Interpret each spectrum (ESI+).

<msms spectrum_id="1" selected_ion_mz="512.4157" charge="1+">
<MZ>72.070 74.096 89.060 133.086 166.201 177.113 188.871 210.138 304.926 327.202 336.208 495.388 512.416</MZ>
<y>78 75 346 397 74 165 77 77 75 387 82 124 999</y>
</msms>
Ion C26H58NO8+, likely [M+NH4]+ of C26H54O8; structure open. Likely class: Organooxygen compounds. Eluted at 26.7 min. Energy setting: 21.
Candidates for C26H54O8 [M+NH4]+, with the chance of each: Dodecylheptaglycol, CCCCCCCCCCCCOCCOCCOCCOCCOCCOCCOCCO: 30%; CCCCCCCCCCC(C)OCCOCCOCCOCCOCCOCCOCCO (in silico): 5%; none of these: 65%

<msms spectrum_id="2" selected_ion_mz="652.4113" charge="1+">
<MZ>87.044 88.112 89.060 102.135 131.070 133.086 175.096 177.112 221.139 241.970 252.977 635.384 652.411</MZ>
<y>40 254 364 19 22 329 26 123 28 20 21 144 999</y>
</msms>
The ion is C28H62NO15+. Likely class: Organooxygen compounds. Eluted at 21.9 min. Energy setting: 21.

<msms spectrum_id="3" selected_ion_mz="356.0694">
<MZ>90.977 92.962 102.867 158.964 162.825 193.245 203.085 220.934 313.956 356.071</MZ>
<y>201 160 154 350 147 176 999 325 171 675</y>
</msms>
Unassigned. Eluted at 24.8 min. Energy setting: 21.

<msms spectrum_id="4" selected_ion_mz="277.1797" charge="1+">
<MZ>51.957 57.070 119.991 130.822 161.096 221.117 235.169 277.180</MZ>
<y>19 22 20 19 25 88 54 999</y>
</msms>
The ion is C17H25O3+. Eluted at 26.5 min. Energy setting: 21.
Candidates for C17H24O3 [M+H]+, with the chance of each: (2,6-ditert-butyl-4-formylphenyl) acetate, CC(=O)Oc1c(C(C)(C)C)cc(C=O)cc1C(C)(C)C: 14%; (2,4-ditert-butyl-6-formylphenyl) acetate, CC(=O)Oc1c(C=O)cc(C(C)(C)C)cc1C(C)(C)C: 6%; none of these: 80%

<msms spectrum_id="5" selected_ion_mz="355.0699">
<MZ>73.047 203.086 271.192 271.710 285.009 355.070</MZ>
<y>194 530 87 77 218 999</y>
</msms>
Unknown. Eluted at 23.3 min. Energy setting: 21.

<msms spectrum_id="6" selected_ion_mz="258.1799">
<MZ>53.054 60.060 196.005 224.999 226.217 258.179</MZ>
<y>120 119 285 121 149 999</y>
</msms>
Unassigned. Eluted at 22.5 min. Energy setting: 21.

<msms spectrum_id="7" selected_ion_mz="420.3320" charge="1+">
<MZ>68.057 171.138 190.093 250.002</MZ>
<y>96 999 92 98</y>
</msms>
The ion is C22H46NO6+. Eluted at 26.9 min. Energy setting: 21.

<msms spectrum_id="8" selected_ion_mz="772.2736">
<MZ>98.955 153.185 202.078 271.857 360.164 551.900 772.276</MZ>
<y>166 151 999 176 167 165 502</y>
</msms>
Not annotated. Eluted at 24.2 min. Energy setting: 21.

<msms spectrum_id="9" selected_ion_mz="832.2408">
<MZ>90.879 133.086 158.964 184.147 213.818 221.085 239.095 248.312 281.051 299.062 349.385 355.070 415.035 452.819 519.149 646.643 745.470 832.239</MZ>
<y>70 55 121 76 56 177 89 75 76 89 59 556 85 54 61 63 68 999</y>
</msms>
Unassigned. Eluted at 26.9 min. Energy setting: 21.

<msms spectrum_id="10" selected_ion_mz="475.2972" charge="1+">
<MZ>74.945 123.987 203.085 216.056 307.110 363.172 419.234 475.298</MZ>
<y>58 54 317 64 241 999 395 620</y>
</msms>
Ion C28H44O4P+, likely [M+H]+ of C28H43O4P; structure open. Likely class: Organic phosphoric acids and derivatives. Eluted at 26.7 min. Energy setting: 21.
Candidates for C28H43O4P [M+H]+, with the chance of each: bis(2,4-ditert-butylphenyl) hydrogen phosphate, CC(C)(C)c1ccc(OP(=O)(O)Oc2ccc(C(C)(C)C)cc2C(C)(C)C)c(C(C)(C)C)c1: 54%; none of these: 46%

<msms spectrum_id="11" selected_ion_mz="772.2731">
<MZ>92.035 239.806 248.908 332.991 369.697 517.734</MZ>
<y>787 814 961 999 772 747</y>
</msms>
Not annotated. Eluted at 26.2 min. Energy setting: 21.

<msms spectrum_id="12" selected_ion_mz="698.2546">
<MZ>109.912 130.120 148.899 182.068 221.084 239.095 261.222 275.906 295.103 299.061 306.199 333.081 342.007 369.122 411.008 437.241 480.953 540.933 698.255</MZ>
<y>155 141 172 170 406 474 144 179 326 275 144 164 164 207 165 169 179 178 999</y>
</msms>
No annotation. Eluted at 23.5 min. Energy setting: 21.

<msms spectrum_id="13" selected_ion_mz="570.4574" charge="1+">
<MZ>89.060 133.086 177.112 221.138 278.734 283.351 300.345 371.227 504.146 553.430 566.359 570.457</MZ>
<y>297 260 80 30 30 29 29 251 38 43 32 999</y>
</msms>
Ion C29H64NO9+, likely [M+NH4]+ of C29H60O9; structure open. Likely class: Organooxygen compounds. Eluted at 26.8 min. Energy setting: 21.
Candidates for C29H60O9 [M+NH4]+, with the chance of each: CCCCCCCCCCCC(C)OCCOCCOCCOCCOCCOCCOCCOCCO: 26%; CCCCCCCCCCCCCOCCOCCOCCOCCOCCOCCOCCOCCO: 14%; CCCCCCCCCCC(CC)OCCOCCOCCOCCOCCOCCOCCOCCO (in silico): 4%; CCCCCCC(CCCCCC)OCCOCCOCCOCCOCCOCCOCCOCCO (in silico): 3%; none of these: 53%

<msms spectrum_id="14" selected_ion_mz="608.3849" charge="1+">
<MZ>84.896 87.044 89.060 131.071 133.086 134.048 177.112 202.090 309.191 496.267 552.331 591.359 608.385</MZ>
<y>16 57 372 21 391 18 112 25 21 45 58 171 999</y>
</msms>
Tentative: HO-PEG13-OH (C26H54O14, [M+NH4]+), OCCOCCOCCOCCOCCOCCOCCOCCOCCOCCOCCOCCOCCO, or a close isomer. Eluted at 21.9 min. Energy setting: 21.

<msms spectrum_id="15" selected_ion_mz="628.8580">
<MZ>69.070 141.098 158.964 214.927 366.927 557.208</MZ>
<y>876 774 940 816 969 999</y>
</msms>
Not annotated. Eluted at 26.0 min. Energy setting: 21.

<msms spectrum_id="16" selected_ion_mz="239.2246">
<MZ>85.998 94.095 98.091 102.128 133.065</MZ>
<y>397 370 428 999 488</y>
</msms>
No annotation. Eluted at 26.2 min. Energy setting: 21.

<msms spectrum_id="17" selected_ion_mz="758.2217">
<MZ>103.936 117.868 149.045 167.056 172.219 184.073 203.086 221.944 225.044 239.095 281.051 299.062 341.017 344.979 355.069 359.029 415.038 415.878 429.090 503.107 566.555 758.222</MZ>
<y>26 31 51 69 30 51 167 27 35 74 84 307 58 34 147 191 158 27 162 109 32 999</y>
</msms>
No confident match or formula. Eluted at 23.1 min. Energy setting: 21.

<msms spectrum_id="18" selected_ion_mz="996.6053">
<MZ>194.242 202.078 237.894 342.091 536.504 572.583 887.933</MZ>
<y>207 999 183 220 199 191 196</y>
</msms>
No annotation. Eluted at 24.9 min. Energy setting: 21.

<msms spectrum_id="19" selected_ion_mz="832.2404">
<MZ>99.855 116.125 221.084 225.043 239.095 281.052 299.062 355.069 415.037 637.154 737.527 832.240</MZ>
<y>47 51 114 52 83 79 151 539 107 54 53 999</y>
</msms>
Not annotated. Eluted at 22.4 min. Energy setting: 21.

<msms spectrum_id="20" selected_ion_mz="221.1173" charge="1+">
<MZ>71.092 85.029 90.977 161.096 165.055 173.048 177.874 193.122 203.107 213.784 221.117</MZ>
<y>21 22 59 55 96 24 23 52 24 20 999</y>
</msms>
The ion is C13H17O3+. Eluted at 26.5 min. Energy setting: 21.

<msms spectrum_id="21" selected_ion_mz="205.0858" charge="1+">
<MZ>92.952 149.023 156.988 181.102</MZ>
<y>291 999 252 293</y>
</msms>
The ion is C12H13O3+. Eluted at 23.3 min. Energy setting: 21.

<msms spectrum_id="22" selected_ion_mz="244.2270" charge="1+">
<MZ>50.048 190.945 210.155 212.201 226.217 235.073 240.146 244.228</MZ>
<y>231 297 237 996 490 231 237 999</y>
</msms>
The ion is C14H30NO2+. Eluted at 22.4 min. Energy setting: 21.

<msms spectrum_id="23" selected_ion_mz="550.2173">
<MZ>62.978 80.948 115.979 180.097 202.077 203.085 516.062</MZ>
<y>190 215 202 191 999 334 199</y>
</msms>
No annotation. Eluted at 23.6 min. Energy setting: 21.

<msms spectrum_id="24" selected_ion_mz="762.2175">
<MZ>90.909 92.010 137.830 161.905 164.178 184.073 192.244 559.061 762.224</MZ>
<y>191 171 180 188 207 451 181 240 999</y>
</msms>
Unknown. Eluted at 23.6 min. Energy setting: 21.

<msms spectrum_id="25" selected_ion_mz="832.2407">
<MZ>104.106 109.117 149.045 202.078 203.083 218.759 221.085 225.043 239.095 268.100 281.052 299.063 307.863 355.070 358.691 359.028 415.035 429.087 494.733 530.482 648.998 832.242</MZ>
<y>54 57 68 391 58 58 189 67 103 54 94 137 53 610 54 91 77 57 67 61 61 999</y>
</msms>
Unassigned. Eluted at 24.9 min. Energy setting: 21.

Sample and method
Organism: Homo sapiens; human cytomegalovirus
Mass spectrometer: Thermo Orbitrap Exploris 240
Study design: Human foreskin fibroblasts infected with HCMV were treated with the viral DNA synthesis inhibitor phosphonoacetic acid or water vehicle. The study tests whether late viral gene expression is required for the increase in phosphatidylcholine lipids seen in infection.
Method: positive mode, reversed phase C18
Treatment: HCMV infection with vehicle (water)
Strain: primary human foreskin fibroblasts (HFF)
Material: cultured primary fibroblast cells
Time: 72 hours post infection
Data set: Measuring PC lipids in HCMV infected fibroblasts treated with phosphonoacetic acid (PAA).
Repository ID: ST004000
